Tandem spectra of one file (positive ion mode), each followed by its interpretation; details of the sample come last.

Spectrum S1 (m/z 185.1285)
185.1289:999[C9H17N2O2+ (precursor)] 167.1186:110[C9H15N2O+ (H2O lost)] 140.1073:973[C8H14NO+ (CH3NO lost)] 139.1234:69[C8H15N2+ (CH2O2 lost)] 86.0608:43[C4H8NO+ (C5H9NO lost)] 70.0659:194[C4H8N+]
What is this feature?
Ion formula C9H17N2O2+; adduct and structure open. RT = 3.8 min

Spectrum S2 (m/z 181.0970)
181.0971:84[C9H13N2O2+ (precursor)] 165.0549:684 147.0443:171 136.0759:999[C8H10NO+ (CH3NO lost)] 123.0444:240[C7H7O2+ (C2H6N2 lost)] 119.0495:106[C8H7O+ (CH6N2O lost)] 98.0606:39 97.0290:37 86.0607:56[C4H8NO+ (C5H5NO lost)]
Which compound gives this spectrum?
Ion formula C9H13N2O2+; adduct and structure open. RT = 3.8 min

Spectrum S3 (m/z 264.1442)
264.1482:229[C11H22NO6+ (precursor)] 246.1348:175[C11H20NO5+ (H2O lost)] 228.1252:143 218.1398:999[C10H20NO4+ (CH2O2 lost)] 202.0692:67 200.1287:390[C10H18NO3+ (CH2O2 + H2O lost)] 191.0233:69 186.1128:123[C9H16NO3+ (C2H6O3 lost)] 182.1182:191[C10H16NO2+ (CH6O4 lost)] 182.0451:77 175.0288:201 174.0748:83 168.0661:57[C8H10NO3+ (C3H12O3 lost)] 166.0532:63 151.0549:78 144.1025:177[C7H14NO2+] 136.0624:58 132.1135:82 132.1022:237[C6H14NO2+] 132.0659:72[C5H10NO3+] 130.0866:63[C6H12NO2+] 130.0499:82[C5H8NO3+] 126.0557:120[C6H8NO2+] 115.0394:100[C5H7O3+] 114.0555:67[C5H8NO2+] 97.0290:182[C5H5O2+] 88.0399:58[C3H6NO2+] 87.0450:126[C4H7O2+] 86.0973:123[C5H12N+] 85.0292:126[C4H5O2+] 84.0450:101[C4H6NO+] 81.0340:95[C5H5O+] 73.0291:130[C3H5O2+] 70.0658:79[C4H8N+] 69.0341:83[C4H5O+] 57.0343:76[C3H5O+]
Annotation?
Likely formula C11H21NO6 ([M+H]+, ion C11H22NO6+). Class: Carboxylic acids and derivatives. RT = 3.8 min.
Possible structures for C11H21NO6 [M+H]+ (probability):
  CC(C)CC(NCC(=O)C(O)C(O)CO)C(=O)O (27%)
  not listed (73%)

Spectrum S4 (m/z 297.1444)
297.1461:999[C14H21N2O5+ (precursor)] 280.1545:37 280.1189:607[C14H18NO5+ (NH3 lost)] 280.0837:37 279.1347:240[C14H19N2O4+ (H2O lost)] 279.0989:93 253.0509:30 251.1031:32[C12H15N2O4+ (C2H6O lost)] 204.0452:44 186.0873:41 186.0338:26 169.0611:59[C7H9N2O3+] 165.1024:48[C9H13N2O+] 160.0759:40[C10H10NO+] 153.0596:25 153.0412:28 152.0568:81[C4H10NO5+] 148.0758:124[C9H10NO+] 137.0457:45[C4H9O5+] 136.0759:201[C8H10NO+] 130.0506:30[C5H8NO3+] 129.0661:74[C5H9N2O2+] 127.0393:49[C6H7O3+] 121.0650:46[C8H9O+] 110.0714:35 109.0290:30[C6H5O2+] 107.0497:31[C7H7O+] 99.0445:36[C5H7O2+] 97.0287:59[C5H5O2+] 96.0446:26[C5H6NO+] 86.0971:72[C5H12N+] 85.0290:66[C4H5O2+] 84.0452:120[C4H6NO+] 81.0339:47[C5H5O+] 70.0661:61[C4H8N+] 69.0341:45[C4H5O+]
What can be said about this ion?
Best ion formula, uncertain: C14H21N2O5+. RT = 3.8 min

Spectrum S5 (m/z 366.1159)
366.1191:999[C15H21NNaO8+ (precursor)] 348.1622:107 348.1170:119 320.1348:54 294.1435:76 288.1056:59 286.1046:120 283.1277:57 278.1238:127[C11H20NO7+ (C4HNaO lost)] 271.1292:126 262.1287:231 261.1219:81 260.1138:262[C11H18NO6+] 253.0943:255 252.0871:55[C12H14NO5+] 246.0741:417[C11H13NNaO4+] 244.1187:202[C11H18NO5+] 232.1190:63[C10H18NO5+] 204.0860:72[C6H15NNaO5+] 204.0636:155[C9H11NNaO3+] 202.0689:98[C6H13NNaO5+] 201.0600:66 192.0651:86 186.0762:65[C8H12NO4+] 166.0532:96 144.0660:62[C6H10NO3+] 143.0318:187[C4H8NaO4+] 138.0550:62[C7H8NO2+] 131.0335:57 126.0552:57[C6H8NO2+] 110.0717:93 97.0288:87[C5H5O2+] 85.0290:65[C4H5O2+] 84.0813:90[C5H10N+] 84.0448:101[C4H6NO+] 70.0658:105[C4H8N+]
Identity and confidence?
Likely formula C15H21NO8 ([M+Na]+, ion C15H21NNaO8+). Class: Carboxylic acids and derivatives. RT = 3.8 min

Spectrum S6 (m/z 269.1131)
269.1150:546[C12H17N2O5+ (precursor)] 252.0861:288 251.1476:44 251.1036:153[C12H15N2O4+ (H2O lost)] 234.0738:100 233.0925:72[C12H13N2O3+ (2 H2O lost)] 227.0392:69 224.0923:999[C11H14NO4+ (CH3NO lost)] 223.1088:42[C11H15N2O3+ (CH2O2 lost)] 223.0787:78 213.0244:420 210.0746:85 209.0301:67 206.0929:56 196.9931:116 195.0132:47 194.0817:100[C10H12NO3+ (C2H5NO2 lost)] 191.0812:49 185.0416:107 184.9933:78 183.0138:65 180.0636:609 178.0867:59[C10H12NO2+ (C2H5NO3 lost)] 171.0137:44 165.0552:331[C9H9O3+] 156.0771:44 148.0760:80[C9H10NO+] 147.0445:88[C9H7O2+] 140.0347:182[C6H6NO3+] 136.0396:81[C7H6NO2+] 123.0446:125[C7H7O2+] 110.0715:51 106.0505:77[C3H8NO3+] 97.0287:44[C5H5O2+] 84.0452:63[C4H6NO+] 70.0659:159[C4H8N+]
What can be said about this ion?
Likely formula C12H16N2O5 ([M+H]+, ion C12H17N2O5+). Class: Carboxylic acids and derivatives. RT = 3.8 min

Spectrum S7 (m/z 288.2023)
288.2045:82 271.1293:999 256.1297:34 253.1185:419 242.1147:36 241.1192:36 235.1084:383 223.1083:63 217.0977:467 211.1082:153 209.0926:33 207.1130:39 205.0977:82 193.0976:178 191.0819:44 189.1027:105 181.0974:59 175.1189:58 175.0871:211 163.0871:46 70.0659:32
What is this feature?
No annotation. RT = 3.8 min

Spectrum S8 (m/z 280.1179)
280.1196:999[C14H18NO5+ (precursor)] 262.1093:55[C14H16NO4+ (H2O lost)] 244.0946:14 220.0976:31[C12H14NO3+ (C2H4O2 lost)] 214.0872:17[C13H12NO2+ (CH6O3 lost)] 202.0870:32[C12H12NO2+ (C2H6O3 lost)] 190.0869:25[C11H12NO2+ (C3H6O3 lost)] 190.0300:11 184.0775:12 178.0868:73[C10H12NO2+] 172.0755:20[C11H10NO+] 160.0762:122[C10H10NO+] 156.0656:22[C7H10NO3+] 152.0327:13 151.9773:17 150.0918:33[C9H12NO+] 148.0761:311[C9H10NO+] 146.0607:24[C9H8NO+] 138.0552:22[C7H8NO2+] 136.0762:158[C8H10NO+] 135.0686:19 127.0396:23[C6H7O3+] 121.0653:95[C8H9O+] 119.0499:11 114.0557:11 107.0497:82[C7H7O+] 99.0447:16[C5H7O2+] 97.0293:29[C5H5O2+] 96.0452:11 86.0971:11 85.0292:28[C4H5O2+] 84.0451:19[C4H6NO+] 73.0291:12 70.0660:15[C4H8N+] 69.0344:18[C4H5O+] 55.0188:11
Which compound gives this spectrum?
Ion formula C14H18NO5+; adduct and structure open. Possibly an in-source product of S4. RT = 3.8 min

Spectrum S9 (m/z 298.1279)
298.1300:478[C14H20NO6+ (precursor)] 281.1183:87 280.1550:164 280.1193:999[C14H18NO5+ (H2O lost)] 280.0847:45 262.1077:31 252.0877:30 223.1093:45 202.0863:33 160.0760:68[C10H10NO+] 152.0573:90 148.0760:213[C9H10NO+] 137.0464:93 136.0761:305[C8H10NO+] 127.0397:54[C6H7O3+] 121.0656:38 112.0512:34 107.0496:35 97.0291:49[C5H5O2+] 87.0448:80[C4H7O2+] 86.0973:34 85.0292:46[C4H5O2+] 84.0815:31 84.0453:54[C4H6NO+] 72.0817:45[C4H10N+] 70.0660:55[C4H8N+] 69.0343:30 57.0343:31
Annotation?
Likely formula C14H19NO6 ([M+H]+, ion C14H20NO6+). RT = 3.8 min.
Possible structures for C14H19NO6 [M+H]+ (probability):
  COc1ccc(C=NC2C(O)OC(CO)C(O)C2O)cc1 (45%)
  Cc1ccc(C=NC2C(O)OC(CO)C(O)C2O)c(O)c1 (4%)
  Cc1cccc(C=NC2C(O)OC(CO)C(O)C2O)c1O (3%)
  not listed (48%)

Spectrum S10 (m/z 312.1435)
276.0905:94 202.1079:150[C9H16NO4+] 169.0362:118 136.0398:180[C7H6NO2+] 111.0447:999[C6H7O2+] 97.0293:38 96.0454:31 83.0499:92[C5H7O+] 81.0342:35 70.0659:55[C4H8N+]
What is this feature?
Likely formula C15H21NO6 ([M+H]+, ion C15H22NO6+). RT = 3.8 min

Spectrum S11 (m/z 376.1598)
376.1634:556[C16H26NO9+ (precursor)] 358.1513:572[C16H24NO8+ (H2O lost)] 340.1394:141 322.1314:58 270.0978:261[C12H16NO6+] 255.1345:53 245.1146:85 244.0819:180[C10H14NO6+] 232.1194:85[C10H18NO5+] 230.1036:54[C10H16NO5+] 226.1073:88 226.0717:887[C10H12NO5+] 214.1076:187[C10H16NO4+] 208.0612:74 207.1130:90 196.0964:75 196.0612:48[C9H10NO4+] 180.0661:283[C9H10NO3+] 162.0768:56[C6H12NO4+] 162.0560:53[C9H8NO2+] 152.0713:60[C8H10NO2+] 144.1024:138[C7H14NO2+] 144.0661:191[C6H10NO3+] 142.0502:93[C6H8NO3+] 137.0602:550[C8H9O2+] 132.1026:65[C6H14NO2+] 130.0504:999[C5H8NO3+] 129.1029:53 126.0554:58[C6H8NO2+] 111.0447:71[C6H7O2+] 97.0291:356[C5H5O2+] 85.0293:52[C4H5O2+] 84.0452:104[C4H6NO+] 73.0291:80[C3H5O2+] 72.0815:58[C4H10N+] 70.0660:50[C4H8N+]
Annotation?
Ion formula C16H26NO9+; adduct and structure open. RT = 3.8 min

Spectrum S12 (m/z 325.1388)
325.1398:111[C15H21N2O6+ (precursor)] 308.1136:993[C15H18NO6+ (NH3 lost)] 298.1299:43[C14H20NO6+ (HCN lost)] 280.1186:999[C14H18NO5+ (CH3NO lost)] 262.1077:164[C14H16NO4+ (CH5NO2 lost)] 260.0921:112[C14H14NO4+ (CH7NO2 lost)] 214.0867:96[C13H12NO2+] 202.0701:59 194.0815:260[C10H12NO3+] 184.0605:49[C8H10NO4+] 182.0816:430[C9H12NO3+] 178.0867:45[C10H12NO2+] 165.0550:659[C9H9O3+] 162.0765:55[C6H12NO4+] 161.0687:105 160.0761:57[C10H10NO+] 156.0657:35 148.0760:389[C9H10NO+] 147.0444:97[C9H7O2+] 144.0658:186[C6H10NO3+] 143.0581:95 138.0554:38 136.0760:418[C8H10NO+] 127.0394:192[C6H7O3+] 123.0446:96[C7H7O2+] 119.0495:44[C8H7O+] 107.0497:107[C7H7O+] 99.0446:36 97.0290:165[C5H5O2+] 85.0291:76[C4H5O2+] 69.0342:81[C4H5O+]
Which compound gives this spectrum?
Ion formula C15H21N2O6+; adduct and structure open. Class: Carboxylic acids and derivatives. RT = 3.9 min

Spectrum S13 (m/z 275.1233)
275.1250:999[C11H19N2O6+ (precursor)] 258.1351:107 258.0985:126[C11H16NO6+ (NH3 lost)] 257.1147:333[C11H17N2O5+ (H2O lost)] 257.0847:89 240.0874:99[C11H14NO5+ (H2O + NH3 lost)] 239.1042:268[C11H15N2O4+ (2 H2O lost)] 239.0755:219 230.1394:221 227.1040:51[C10H15N2O4+ (CH4O2 lost)] 227.0756:71 221.0928:217[C11H13N2O3+ (3 H2O lost)] 212.1289:53 209.0929:77[C10H13N2O3+ (CH6O3 lost)] 203.0820:77[C11H11N2O2+ (H8O4 lost)] 197.0926:474[C9H13N2O3+ (C2H6O3 lost)] 196.0978:50[C10H14NO3+ (CH5NO3 lost)] 193.0696:61 191.0823:64[C10H11N2O2+ (CH8O4 lost)] 185.0927:66[C8H13N2O3+ (C3H6O3 lost)] 179.0822:221[C9H11N2O2+ (C2H8O4 lost)] 161.0706:67 144.0660:83[C6H10NO3+] 142.0510:58[C6H8NO3+] 138.0554:204[C7H8NO2+] 132.1025:65[C6H14NO2+] 131.0538:189 130.0504:307[C5H8NO3+] 127.0392:64[C6H7O3+] 126.0555:297[C6H8NO2+] 114.0555:64[C5H8NO2+] 98.0325:124 97.0291:206[C5H5O2+] 86.0971:144[C5H12N+] 84.0451:187[C4H6NO+] 70.0660:77[C4H8N+]
What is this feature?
Likely formula C11H18N2O6 ([M+H]+, ion C11H19N2O6+). RT = 3.9 min

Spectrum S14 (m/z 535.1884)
355.1575:65 346.9490:71 342.6993:53 336.9065:80 328.9390:71 325.1403:69[C15H21N2O6+] 325.1014:84[C9H17N4O9+] 318.8984:67 301.0625:54 291.9268:49 277.1040:408[C10H17N2O7+] 260.0770:87[C10H14NO7+] 259.0928:205[C10H15N2O6+] 241.0826:144[C10H13N2O5+] 226.0667:53 214.0713:194[C9H12NO5+] 196.0598:92 191.2396:52 168.0666:61[C8H10NO3+] 156.9133:48 149.9501:49 148.0609:999[C5H10NO4+] 130.0504:343[C5H8NO3+] 127.9659:55 102.0551:165[C4H8NO2+] 86.0970:71[C5H12N+] 84.0449:118[C4H6NO+] 81.0337:54[C5H5O+]
Which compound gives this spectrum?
Likely formula C20H30N4O13 ([M+H]+, ion C20H31N4O13+). Class: Carboxylic acids and derivatives. RT = 3.9 min.
Possible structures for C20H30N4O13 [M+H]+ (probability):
  NC(CCC(=O)NC(CCC(=O)NC(CCC(=O)NC(CCC(=O)O)C(=O)O)C(=O)O)C(=O)O)C(=O)O (in silico) (15%)
  NC(CCC(=O)NC(CCC(=O)NC(CCC(=O)O)C(=O)NC(CCC(=O)O)C(=O)O)C(=O)O)C(=O)O (14%)
  NC(CCC(=O)NC(CCC(=O)O)C(=O)NC(CCC(=O)NC(CCC(=O)O)C(=O)O)C(=O)O)C(=O)O (10%)
  not listed (61%)

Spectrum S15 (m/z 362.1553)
344.1371:151 326.1254:112 283.0193:60 272.1127:343 272.0724:78 266.0867:55 265.0088:87 259.1294:62[C11H19N2O5+] 255.0877:54[C12H15O6+] 254.1037:64[C12H16NO5+] 245.0779:180[C9H13N2O6+] 229.1196:88[C10H17N2O4+] 218.1030:97[C9H16NO5+] 218.0616:223 205.0830:100[C7H13N2O5+] 201.1239:322[C9H17N2O3+] 201.0889:131[C8H13N2O4+] 200.0931:54[C9H14NO4+] 200.0752:82 200.0515:203[C3H10N3O7+] 199.0719:75[C8H11N2O4+] 187.0717:154[C7H11N2O4+] 182.0823:53[C9H12NO3+] 170.0818:71[C8H12NO3+] 134.0448:64[C4H8NO4+] 132.1024:167[C6H14NO2+] 130.0867:999[C6H12NO2+] 130.0505:52[C5H8NO3+] 102.0556:108[C4H8NO2+] 97.0292:117[C5H5O2+] 86.0973:148[C5H12N+] 84.0816:54[C5H10N+] 84.0453:82[C4H6NO+] 81.0342:152[C5H5O+] 72.0816:449[C4H10N+] 70.0660:67[C4H8N+]
Best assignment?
Likely formula C14H23N3O8 ([M+H]+, ion C14H24N3O8+). RT = 3.9 min

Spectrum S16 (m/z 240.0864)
240.0872:97[C11H14NO5+ (precursor)] 195.0857:41 194.0816:999[C10H12NO3+ (CH2O2 lost)] 165.0551:321[C9H9O3+ (C2H5NO2 lost)] 148.0760:228[C9H10NO+ (C2H4O4 lost)] 147.0445:115[C9H7O2+ (C2H7NO3 lost)] 130.0503:149[C5H8NO3+] 129.0664:43 123.0446:134[C7H7O2+] 119.0497:56[C8H7O+] 84.0451:369[C4H6NO+]
What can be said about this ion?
Ion formula C11H14NO5+; adduct and structure open. Class: Carboxylic acids and derivatives. RT = 3.9 min

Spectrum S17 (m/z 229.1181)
229.1198:52[C10H17N2O4+ (precursor)] 229.1152:55 212.0921:361[C10H14NO4+ (NH3 lost)] 211.1078:33 194.0814:999[C10H12NO3+ (H2O + NH3 lost)] 183.1131:39 182.0816:348[C9H12NO3+ (CH5NO lost)] 151.0868:33 142.0865:86[C7H12NO2+ (C3H5NO2 lost)] 109.0289:58[C6H5O2+] 98.0606:472[C5H8NO+] 97.0290:123[C5H5O2+] 86.0607:497[C4H8NO+] 69.0342:46[C4H5O+]
Identity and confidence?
Ion formula C10H17N2O4+; adduct and structure open. RT = 3.9 min

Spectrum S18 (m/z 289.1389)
289.1403:999[C12H21N2O6+ (precursor)] 271.1296:293[C12H19N2O5+ (H2O lost)] 253.1187:122[C12H17N2O4+ (2 H2O lost)] 241.1190:15[C11H17N2O4+ (CH4O2 lost)] 235.1086:116[C12H15N2O3+ (3 H2O lost)] 223.1093:17[C11H15N2O3+ (CH6O3 lost)] 217.0979:153[C12H13N2O2+ (H8O4 lost)] 211.1084:41[C10H15N2O3+ (C2H6O3 lost)] 209.0932:10 207.1133:9 205.0974:24[C11H13N2O2+ (CH8O4 lost)] 193.0976:49[C10H13N2O2+ (C2H8O4 lost)] 191.0824:13[C10H11N2O2+ (C2H10O4 lost)] 189.1028:32[C11H13N2O+] 181.0976:17[C9H13N2O2+] 175.0871:71[C10H11N2O+] 163.0874:15[C9H11N2O+]
Best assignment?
Likely formula C12H20N2O6 ([M+H]+, ion C12H21N2O6+). Class: Diazines. RT = 3.9 min.
Possible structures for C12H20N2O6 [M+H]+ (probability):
  4-[6-(2,3,4-trihydroxybutyl)pyrazin-2-yl]butane-1,2,3-triol, OCC(O)C(O)Cc1cncc(CC(O)C(O)CO)n1 (13%)
  1-[5-(3,4-dihydroxybutyl)pyrazin-2-yl]butane-1,2,3,4-tetrol, OCC(O)CCc1cnc(C(O)C(O)C(O)CO)cn1 (9%)
  4-[5-(2,3,4-trihydroxybutyl)pyrazin-2-yl]butane-1,2,3-triol, OCC(O)C(O)Cc1cnc(CC(O)C(O)CO)cn1 (in silico) (6%)
  1-[5-(4,4-dihydroxybutyl)pyrazin-2-yl]butane-1,2,3,4-tetrol, OCC(O)C(O)C(O)c1cnc(CCCC(O)O)cn1 (3%)
  not listed (69%)

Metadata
Source given for the study: cereal vinegar sediment (food)
Mass spectrometer: Q Exactive HF-X
Preparation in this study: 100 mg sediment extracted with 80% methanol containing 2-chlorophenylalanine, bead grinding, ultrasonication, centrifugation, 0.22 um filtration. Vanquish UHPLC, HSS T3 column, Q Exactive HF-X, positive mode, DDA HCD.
Run details: extract: 80% methanol; material: cereal vinegar sediment; method: positive mode, HSS T3, Q Exactive HF-X
Data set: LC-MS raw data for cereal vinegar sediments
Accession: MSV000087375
